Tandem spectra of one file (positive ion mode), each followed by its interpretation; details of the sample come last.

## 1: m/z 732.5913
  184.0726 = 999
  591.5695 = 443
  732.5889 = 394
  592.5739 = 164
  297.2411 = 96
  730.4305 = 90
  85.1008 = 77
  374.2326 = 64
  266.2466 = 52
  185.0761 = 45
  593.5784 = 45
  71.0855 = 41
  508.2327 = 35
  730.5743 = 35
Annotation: Ion formula C41H83NO7P+; adduct and structure open. Likely class: Glycerophospholipids. Confidence 0.94. Elutes at 17.6 min.
Annotated peaks: 732.5889: C41H83NO7P+ (precursor) | 591.5695: C39H75O3+ | 297.2411: C18H33O3+ | 266.2466: C17H32NO+ | 184.0726: C5H15NO4P+ | 85.1008: C6H13+ | 71.0855: C5H11+

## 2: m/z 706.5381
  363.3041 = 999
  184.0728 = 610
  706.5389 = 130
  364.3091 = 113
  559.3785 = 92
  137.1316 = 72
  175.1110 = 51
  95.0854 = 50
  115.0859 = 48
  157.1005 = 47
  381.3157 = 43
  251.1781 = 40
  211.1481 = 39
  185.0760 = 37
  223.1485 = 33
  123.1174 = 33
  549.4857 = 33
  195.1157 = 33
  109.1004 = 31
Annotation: Level 3: PC 30:0 | C38H76NO8P | [M+H]+. Elutes at 24.7 min.
Annotated peaks: 706.5389: C38H77NO8P+ (precursor) | 381.3157: C27H41O+ | 184.0728: C5H15NO4P+ | 175.1110: C12H15O+ | 157.1005: C12H13+ | 95.0854: C7H11+

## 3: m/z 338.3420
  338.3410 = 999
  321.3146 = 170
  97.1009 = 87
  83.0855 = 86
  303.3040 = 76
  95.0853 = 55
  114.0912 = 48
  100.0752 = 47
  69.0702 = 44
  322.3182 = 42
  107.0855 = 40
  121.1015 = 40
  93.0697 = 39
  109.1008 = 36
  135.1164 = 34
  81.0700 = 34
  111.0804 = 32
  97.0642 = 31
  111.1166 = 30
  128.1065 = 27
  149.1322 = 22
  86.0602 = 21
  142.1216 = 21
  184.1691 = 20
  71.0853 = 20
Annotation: Lipid FA 22:1 amide (C22H43NO, [M+H]+); chains and positions are not fixed. Confidence 0.95. Elutes at 16.8 min.
Annotated peaks: 338.3410: C22H44NO+ (precursor) | 321.3146: C22H41O+ | 303.3040: C22H39+ | 184.1691: C11H22NO+ | 149.1322: C11H17+ | 142.1216: C8H16NO+ | 135.1164: C10H15+ | 128.1065: C7H14NO+ | 121.1015: C9H13+ | 114.0912: C6H12NO+ | 111.1166: C8H15+ | 111.0804: C7H11O+ | 109.1008: C8H13+ | 107.0855: C8H11+ | 100.0752: C5H10NO+ | 97.1009: C7H13+ | 97.0642: C6H9O+ | 95.0853: C7H11+ | 93.0697: C7H9+ | 86.0602: C4H8NO+ | 83.0855: C6H11+ | 81.0700: C6H9+ | 71.0853: C5H11+ | 69.0702: C5H9+

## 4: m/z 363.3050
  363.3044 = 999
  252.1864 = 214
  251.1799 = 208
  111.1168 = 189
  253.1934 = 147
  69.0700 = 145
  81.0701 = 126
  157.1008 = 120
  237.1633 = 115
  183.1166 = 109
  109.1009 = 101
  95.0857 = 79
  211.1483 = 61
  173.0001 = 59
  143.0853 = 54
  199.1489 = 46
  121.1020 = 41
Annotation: Ion formula C27H39+; adduct and structure open. Confidence 0.95. Elutes at 17.4 min.
Annotated peaks: 363.3044: C27H39+ (precursor) | 253.1934: C19H25+ | 251.1799: C19H23+ | 237.1633: C18H21+ | 211.1483: C16H19+ | 199.1489: C15H19+ | 183.1166: C14H15+ | 157.1008: C12H13+ | 143.0853: C11H11+ | 121.1020: C9H13+ | 111.1168: C8H15+ | 109.1009: C8H13+ | 95.0857: C7H11+ | 81.0701: C6H9+ | 69.0700: C5H9+

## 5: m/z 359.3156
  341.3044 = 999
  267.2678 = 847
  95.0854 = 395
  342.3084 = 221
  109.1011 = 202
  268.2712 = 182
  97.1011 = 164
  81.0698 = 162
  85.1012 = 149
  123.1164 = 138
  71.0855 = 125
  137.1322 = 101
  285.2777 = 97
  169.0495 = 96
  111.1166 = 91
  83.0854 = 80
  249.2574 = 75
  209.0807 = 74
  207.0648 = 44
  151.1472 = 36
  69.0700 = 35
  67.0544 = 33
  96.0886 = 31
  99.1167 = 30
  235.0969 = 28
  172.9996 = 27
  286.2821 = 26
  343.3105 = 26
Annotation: C21H42O4, [M+H]+: MG 18:0 or an isomer (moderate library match). Branching and the place of the chain on the backbone are not determined. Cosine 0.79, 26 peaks. Elutes at 15.5 min.
Annotated peaks: 341.3044: C21H41O3+ | 285.2777: C18H37O2+ | 267.2678: C18H35O+ | 249.2574: C18H33+ | 151.1472: C11H19+ | 123.1164: C9H15+ | 111.1166: C8H15+ | 109.1011: C8H13+ | 99.1167: C7H15+ | 97.1011: C7H13+ | 95.0854: C7H11+ | 85.1012: C6H13+ | 83.0854: C6H11+ | 81.0698: C6H9+ | 71.0855: C5H11+ | 69.0700: C5H9+ | 67.0544: C5H7+

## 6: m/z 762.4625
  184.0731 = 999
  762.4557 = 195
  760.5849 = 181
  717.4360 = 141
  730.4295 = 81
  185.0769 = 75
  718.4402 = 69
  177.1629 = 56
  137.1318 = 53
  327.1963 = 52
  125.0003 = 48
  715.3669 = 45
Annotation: No confident match or formula. Elutes at 17.5 min.

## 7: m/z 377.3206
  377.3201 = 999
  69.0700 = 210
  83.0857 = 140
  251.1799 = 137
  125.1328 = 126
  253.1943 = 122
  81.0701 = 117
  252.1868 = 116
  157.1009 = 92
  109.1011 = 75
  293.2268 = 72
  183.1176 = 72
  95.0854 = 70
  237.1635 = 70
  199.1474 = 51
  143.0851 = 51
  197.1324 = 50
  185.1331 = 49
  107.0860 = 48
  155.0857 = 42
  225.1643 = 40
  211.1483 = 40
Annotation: Ion formula C28H41+; adduct and structure open. Confidence 0.99. Elutes at 17.9 min.
Annotated peaks: 377.3201: C28H41+ (precursor) | 293.2268: C22H29+ | 253.1943: C19H25+ | 251.1799: C19H23+ | 237.1635: C18H21+ | 225.1643: C17H21+ | 211.1483: C16H19+ | 199.1474: C15H19+ | 197.1324: C15H17+ | 185.1331: C14H17+ | 183.1176: C14H15+ | 157.1009: C12H13+ | 155.0857: C12H11+ | 143.0851: C11H11+ | 125.1328: C9H17+ | 109.1011: C8H13+ | 107.0860: C8H11+ | 95.0854: C7H11+ | 83.0857: C6H11+ | 81.0701: C6H9+ | 69.0700: C5H9+

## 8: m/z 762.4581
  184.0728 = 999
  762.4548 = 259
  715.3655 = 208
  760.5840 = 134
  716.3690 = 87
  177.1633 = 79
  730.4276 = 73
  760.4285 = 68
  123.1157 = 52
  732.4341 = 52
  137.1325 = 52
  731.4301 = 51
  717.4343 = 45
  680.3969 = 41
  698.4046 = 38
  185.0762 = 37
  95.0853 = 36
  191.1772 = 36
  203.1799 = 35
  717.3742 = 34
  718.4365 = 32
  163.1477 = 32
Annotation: No confident match or formula. Elutes at 17.4 min.

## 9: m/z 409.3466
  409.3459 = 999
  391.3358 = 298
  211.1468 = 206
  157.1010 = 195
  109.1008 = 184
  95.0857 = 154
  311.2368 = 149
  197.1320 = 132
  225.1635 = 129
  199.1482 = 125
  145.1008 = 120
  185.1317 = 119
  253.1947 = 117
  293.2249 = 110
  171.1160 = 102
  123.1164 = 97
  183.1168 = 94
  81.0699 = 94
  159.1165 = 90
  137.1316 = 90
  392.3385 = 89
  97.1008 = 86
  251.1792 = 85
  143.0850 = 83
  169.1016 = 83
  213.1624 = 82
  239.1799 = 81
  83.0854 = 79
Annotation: Best ion formula, uncertain: C29H45O+. Confidence 0.81. Elutes at 15.9 min.
Annotated peaks: 409.3459: C29H45O+ (precursor) | 391.3358: C29H43+ | 311.2368: C22H31O+ | 293.2249: C22H29+ | 253.1947: C19H25+ | 251.1792: C19H23+ | 239.1799: C18H23+ | 225.1635: C17H21+ | 213.1624: C16H21+ | 211.1468: C16H19+ | 199.1482: C15H19+ | 197.1320: C15H17+ | 185.1317: C14H17+ | 183.1168: C14H15+ | 171.1160: C13H15+ | 169.1016: C13H13+ | 159.1165: C12H15+ | 157.1010: C12H13+ | 145.1008: C11H13+ | 143.0850: C11H11+ | 123.1164: C9H15+ | 109.1008: C8H13+ | 97.1008: C7H13+ | 95.0857: C7H11+ | 83.0854: C6H11+ | 81.0699: C6H9+

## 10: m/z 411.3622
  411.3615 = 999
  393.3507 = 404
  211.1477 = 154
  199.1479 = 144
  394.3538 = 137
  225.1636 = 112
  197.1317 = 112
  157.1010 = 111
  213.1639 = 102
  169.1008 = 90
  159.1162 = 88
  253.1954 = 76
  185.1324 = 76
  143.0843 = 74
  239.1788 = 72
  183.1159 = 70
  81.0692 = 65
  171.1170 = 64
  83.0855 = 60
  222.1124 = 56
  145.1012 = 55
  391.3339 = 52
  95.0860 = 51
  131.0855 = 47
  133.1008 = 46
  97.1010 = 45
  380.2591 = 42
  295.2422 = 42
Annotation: Ion formula C29H47O+; adduct and structure open. Likely class: Steroids and steroid derivatives. Confidence 0.99. Elutes at 16.8 min.
Annotated peaks: 411.3615: C29H47O+ (precursor) | 393.3507: C29H45+ | 295.2422: C22H31+ | 253.1954: C19H25+ | 239.1788: C18H23+ | 225.1636: C17H21+ | 213.1639: C16H21+ | 211.1477: C16H19+ | 199.1479: C15H19+ | 197.1317: C15H17+ | 185.1324: C14H17+ | 183.1159: C14H15+ | 171.1170: C13H15+ | 169.1008: C13H13+ | 159.1162: C12H15+ | 157.1010: C12H13+ | 145.1012: C11H13+ | 143.0843: C11H11+ | 133.1008: C10H13+ | 131.0855: C10H11+ | 97.1010: C7H13+ | 95.0860: C7H11+ | 83.0855: C6H11+ | 81.0692: C6H9+

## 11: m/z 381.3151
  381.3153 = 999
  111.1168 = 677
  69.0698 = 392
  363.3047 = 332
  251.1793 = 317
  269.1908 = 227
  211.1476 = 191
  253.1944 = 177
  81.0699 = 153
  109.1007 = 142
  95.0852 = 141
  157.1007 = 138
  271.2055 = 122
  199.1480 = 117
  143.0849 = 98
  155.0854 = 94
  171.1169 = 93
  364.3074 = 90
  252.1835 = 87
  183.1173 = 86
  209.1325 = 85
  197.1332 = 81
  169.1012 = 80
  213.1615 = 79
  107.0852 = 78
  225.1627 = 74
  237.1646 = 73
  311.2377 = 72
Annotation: Ion formula C27H41O+; adduct and structure open. Confidence 1.00. Elutes at 15.2 min.
Annotated peaks: 381.3153: C27H41O+ (precursor) | 363.3047: C27H39+ | 311.2377: C22H31O+ | 271.2055: C19H27O+ | 269.1908: C19H25O+ | 253.1944: C19H25+ | 251.1793: C19H23+ | 237.1646: C18H21+ | 225.1627: C17H21+ | 211.1476: C16H19+ | 209.1325: C16H17+ | 199.1480: C15H19+ | 197.1332: C15H17+ | 183.1173: C14H15+ | 171.1169: C13H15+ | 169.1012: C13H13+ | 157.1007: C12H13+ | 155.0854: C12H11+ | 143.0849: C11H11+ | 111.1168: C8H15+ | 109.1007: C8H13+ | 107.0852: C8H11+ | 95.0852: C7H11+ | 81.0699: C6H9+ | 69.0698: C5H9+

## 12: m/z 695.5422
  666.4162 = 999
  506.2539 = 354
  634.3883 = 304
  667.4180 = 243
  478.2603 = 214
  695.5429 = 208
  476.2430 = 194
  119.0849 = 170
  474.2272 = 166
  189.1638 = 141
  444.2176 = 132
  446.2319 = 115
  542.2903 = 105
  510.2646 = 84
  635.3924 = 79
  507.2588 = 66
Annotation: Unknown. Elutes at 20.1 min.

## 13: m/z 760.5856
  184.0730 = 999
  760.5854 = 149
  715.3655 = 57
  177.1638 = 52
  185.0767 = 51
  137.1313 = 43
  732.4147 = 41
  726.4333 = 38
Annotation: PC 34:1, C42H82NO8P, [M+H]+; phosphatidylcholine by its class-specific fragments. Elutes at 17.3 min.
Annotated peaks: 760.5854: C42H83NO8P+ (precursor) | 184.0730: C5H15NO4P+

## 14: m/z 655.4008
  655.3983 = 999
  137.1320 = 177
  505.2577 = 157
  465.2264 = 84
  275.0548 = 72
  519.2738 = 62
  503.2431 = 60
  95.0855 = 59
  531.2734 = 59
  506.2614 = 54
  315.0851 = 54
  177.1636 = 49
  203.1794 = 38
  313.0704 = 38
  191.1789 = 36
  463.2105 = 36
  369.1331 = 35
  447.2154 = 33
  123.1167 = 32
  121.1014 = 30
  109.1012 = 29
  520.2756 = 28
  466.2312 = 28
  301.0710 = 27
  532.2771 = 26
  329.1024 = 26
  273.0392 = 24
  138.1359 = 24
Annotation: C42H55O6+; most likely C42H54O6 as [M+H]+. No structure assigned. Confidence 0.96. Elutes at 17.5 min.
Chance of each structure for C42H54O6 [M+H]+: C=C1CCCC2C1(C)CCC(C)C2(C)CC1=C(O)c2c(oc3c(CC4(C)C(C)CCC5(C)C(=C)CCCC54)c(O)c(O)cc23)C(=O)C1=O: 11% | C=C1CCCC2C1(C)CCC(C)C2(C)CC1=C(O)C(C2=CC(=O)C(=O)C(CC3(C)C(C)CCC4(C)C(=C)CCCC43)=C2O)=CC(=O)C1=O: 4% | other: 85%
Annotated peaks: 655.3983: C42H55O6+ (precursor) | 531.2734: C33H39O6+ | 519.2738: C32H39O6+ | 505.2577: C31H37O6+ | 503.2431: C31H35O6+ | 465.2264: C28H33O6+ | 463.2105: C28H31O6+ | 447.2154: C28H31O5+ | 369.1331: C21H21O6+ | 329.1024: C18H17O6+ | 315.0851: C17H15O6+ | 313.0704: C17H13O6+ | 301.0710: C16H13O6+ | 275.0548: C14H11O6+ | 273.0392: C14H9O6+ | 203.1794: C15H23+ | 191.1789: C14H23+ | 123.1167: C9H15+ | 121.1014: C9H13+ | 109.1012: C8H13+ | 95.0855: C7H11+

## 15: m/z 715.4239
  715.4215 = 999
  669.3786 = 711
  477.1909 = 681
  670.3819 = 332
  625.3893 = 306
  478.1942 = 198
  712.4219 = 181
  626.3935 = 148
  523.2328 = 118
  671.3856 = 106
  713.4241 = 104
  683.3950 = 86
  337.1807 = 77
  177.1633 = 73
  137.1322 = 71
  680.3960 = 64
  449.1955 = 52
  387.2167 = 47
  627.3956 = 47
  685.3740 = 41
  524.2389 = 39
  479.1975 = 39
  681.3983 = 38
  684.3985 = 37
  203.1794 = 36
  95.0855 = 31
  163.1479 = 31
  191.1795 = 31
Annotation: Level 4: C43H51FN8O | [M+H]+. Elutes at 16.5 min.
Annotated peaks: 715.4215: C43H52FN8O+ (precursor) | 685.3740: C41H46FN8O+ | 683.3950: C42H48FN8+ | 681.3983: C42H49N8O+ | 669.3786: C41H46FN8+ | 523.2328: C29H28FN8O+ | 477.1909: C27H22FN8+ | 387.2167: C24H27N4O+ | 337.1807: C20H22FN4+ | 95.0855: C7H11+

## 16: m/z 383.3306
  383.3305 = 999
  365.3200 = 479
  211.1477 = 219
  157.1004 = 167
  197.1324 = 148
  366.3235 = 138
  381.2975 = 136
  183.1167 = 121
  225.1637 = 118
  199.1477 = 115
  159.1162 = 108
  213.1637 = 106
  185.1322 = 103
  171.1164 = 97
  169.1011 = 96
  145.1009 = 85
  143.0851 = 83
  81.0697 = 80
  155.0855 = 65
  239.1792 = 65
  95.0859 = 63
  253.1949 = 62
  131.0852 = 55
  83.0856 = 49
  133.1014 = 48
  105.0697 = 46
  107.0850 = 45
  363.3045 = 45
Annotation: Ion formula C27H43O+; adduct and structure open. Confidence 1.00. Elutes at 15.7 min.
Chance of each structure: CC(C)CCCC(C)C1CC=C2C3=C(CCC21C)C1(C)CCC(O)CC1=CC3 as [M+H]+: 8% | CC(C)CCCC(C)C1CCC2C3C(O)C=C4CC(O)CCC4(C)C3CC(O)C12C as [M+H-2H2O]+: 6% | other: 86%
Annotated peaks: 383.3305: C27H43O+ (precursor) | 365.3200: C27H41+ | 253.1949: C19H25+ | 239.1792: C18H23+ | 225.1637: C17H21+ | 213.1637: C16H21+ | 211.1477: C16H19+ | 199.1477: C15H19+ | 197.1324: C15H17+ | 185.1322: C14H17+ | 183.1167: C14H15+ | 171.1164: C13H15+ | 169.1011: C13H13+ | 159.1162: C12H15+ | 157.1004: C12H13+ | 155.0855: C12H11+ | 145.1009: C11H13+ | 143.0851: C11H11+ | 133.1014: C10H13+ | 131.0852: C10H11+ | 107.0850: C8H11+ | 105.0697: C8H9+ | 95.0859: C7H11+ | 83.0856: C6H11+ | 81.0697: C6H9+

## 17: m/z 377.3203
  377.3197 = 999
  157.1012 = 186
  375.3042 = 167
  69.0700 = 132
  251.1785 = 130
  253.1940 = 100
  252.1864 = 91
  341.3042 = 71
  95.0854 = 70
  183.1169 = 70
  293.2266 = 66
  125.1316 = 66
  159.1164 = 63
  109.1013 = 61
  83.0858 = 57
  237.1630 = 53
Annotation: Ion formula C28H41+; adduct and structure open. Confidence 1.00. Elutes at 15.7 min.
Annotated peaks: 377.3197: C28H41+ (precursor) | 293.2266: C22H29+ | 253.1940: C19H25+ | 251.1785: C19H23+ | 237.1630: C18H21+ | 183.1169: C14H15+ | 159.1164: C12H15+ | 157.1012: C12H13+ | 125.1316: C9H17+ | 109.1013: C8H13+ | 95.0854: C7H11+ | 83.0858: C6H11+ | 69.0700: C5H9+

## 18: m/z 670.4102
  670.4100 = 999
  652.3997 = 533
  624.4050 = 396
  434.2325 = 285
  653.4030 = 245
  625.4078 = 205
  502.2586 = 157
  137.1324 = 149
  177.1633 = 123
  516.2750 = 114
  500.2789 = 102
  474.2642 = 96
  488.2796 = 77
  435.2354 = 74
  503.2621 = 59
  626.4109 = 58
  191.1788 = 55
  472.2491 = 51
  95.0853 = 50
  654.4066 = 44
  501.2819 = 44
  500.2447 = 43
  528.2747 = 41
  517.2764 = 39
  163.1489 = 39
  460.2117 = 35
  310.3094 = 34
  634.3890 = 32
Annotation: C42H56NO6+; most likely C42H55NO6 as [M+H]+. No structure assigned. Confidence 0.97. Elutes at 15.5 min.
Annotated peaks: 670.4100: C42H56NO6+ (precursor) | 652.3997: C42H54NO5+ | 634.3890: C42H52NO4+ | 624.4050: C41H54NO4+ | 528.2747: C33H38NO5+ | 516.2750: C32H38NO5+ | 502.2586: C31H36NO5+ | 500.2789: C32H38NO4+ | 500.2447: C31H34NO5+ | 488.2796: C31H38NO4+ | 474.2642: C30H36NO4+ | 472.2491: C30H34NO4+ | 460.2117: C28H30NO5+ | 434.2325: C27H32NO4+ | 310.3094: C20H40NO+ | 191.1788: C14H23+ | 163.1489: C12H19+ | 95.0853: C7H11+

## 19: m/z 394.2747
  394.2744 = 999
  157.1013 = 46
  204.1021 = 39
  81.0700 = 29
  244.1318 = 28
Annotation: Ion formula C26H36NO2+; adduct and structure open. Confidence 0.97. Elutes at 16.9 min.
Annotated peaks: 394.2744: C26H36NO2+ (precursor) | 244.1318: C15H18NO2+ | 204.1021: C12H14NO2+ | 157.1013: C12H13+ | 81.0700: C6H9+

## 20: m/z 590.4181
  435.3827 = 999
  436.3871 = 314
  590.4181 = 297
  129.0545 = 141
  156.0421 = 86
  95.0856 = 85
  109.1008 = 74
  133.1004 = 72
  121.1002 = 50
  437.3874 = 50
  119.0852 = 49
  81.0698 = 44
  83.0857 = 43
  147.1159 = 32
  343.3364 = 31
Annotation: Ion formula C31H61NO7P+; adduct and structure open. Confidence 0.96. Elutes at 15.0 min.
Annotated peaks: 590.4181: C31H61NO7P+ (precursor) | 435.3827: C28H51O3+ | 156.0421: C3H11NO4P+ | 133.1004: C10H13+ | 129.0545: C6H9O3+ | 121.1002: C9H13+ | 119.0852: C9H11+ | 109.1008: C8H13+ | 95.0856: C7H11+ | 83.0857: C6H11+ | 81.0698: C6H9+

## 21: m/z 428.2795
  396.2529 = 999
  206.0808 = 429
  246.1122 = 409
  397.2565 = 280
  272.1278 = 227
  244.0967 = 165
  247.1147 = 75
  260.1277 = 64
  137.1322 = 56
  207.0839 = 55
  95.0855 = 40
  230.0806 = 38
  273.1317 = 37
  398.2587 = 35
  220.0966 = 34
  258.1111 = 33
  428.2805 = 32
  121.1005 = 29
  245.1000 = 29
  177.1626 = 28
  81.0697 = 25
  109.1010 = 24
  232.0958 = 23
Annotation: C26H38NO4+; most likely C26H37NO4 as [M+H]+. No structure assigned. Confidence 0.97. Elutes at 15.7 min.
Annotated peaks: 428.2805: C26H38NO4+ (precursor) | 396.2529: C25H34NO3+ | 272.1278: C16H18NO3+ | 260.1277: C15H18NO3+ | 246.1122: C14H16NO3+ | 244.0967: C14H14NO3+ | 206.0808: C11H12NO3+ | 95.0855: C7H11+

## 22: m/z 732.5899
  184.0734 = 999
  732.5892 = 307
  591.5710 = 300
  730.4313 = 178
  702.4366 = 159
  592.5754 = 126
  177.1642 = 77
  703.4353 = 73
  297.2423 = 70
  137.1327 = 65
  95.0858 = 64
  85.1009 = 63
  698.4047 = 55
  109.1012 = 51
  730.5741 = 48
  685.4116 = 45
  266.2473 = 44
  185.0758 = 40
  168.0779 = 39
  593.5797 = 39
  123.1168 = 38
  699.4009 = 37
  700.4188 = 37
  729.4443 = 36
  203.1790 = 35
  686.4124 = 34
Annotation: Ion formula C41H83NO7P+; adduct and structure open. Likely class: Glycerophospholipids. Confidence 0.94. Elutes at 17.1 min.
Annotated peaks: 732.5892: C41H83NO7P+ (precursor) | 591.5710: C39H75O3+ | 297.2423: C18H33O3+ | 266.2473: C17H32NO+ | 184.0734: C5H15NO4P+ | 109.1012: C8H13+ | 95.0858: C7H11+ | 85.1009: C6H13+

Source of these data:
Species: Ircinia (sponge)
Preparation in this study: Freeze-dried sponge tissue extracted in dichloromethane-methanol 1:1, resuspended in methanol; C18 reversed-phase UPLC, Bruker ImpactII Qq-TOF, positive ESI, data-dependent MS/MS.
Run details: setting: Solomon Islands; material: frozen sponge tissue; extract: dichloromethane-methanol (1:1); method: C18 reversed phase, positive ESI, Bruker ImpactII Qq-TOF
Dataset: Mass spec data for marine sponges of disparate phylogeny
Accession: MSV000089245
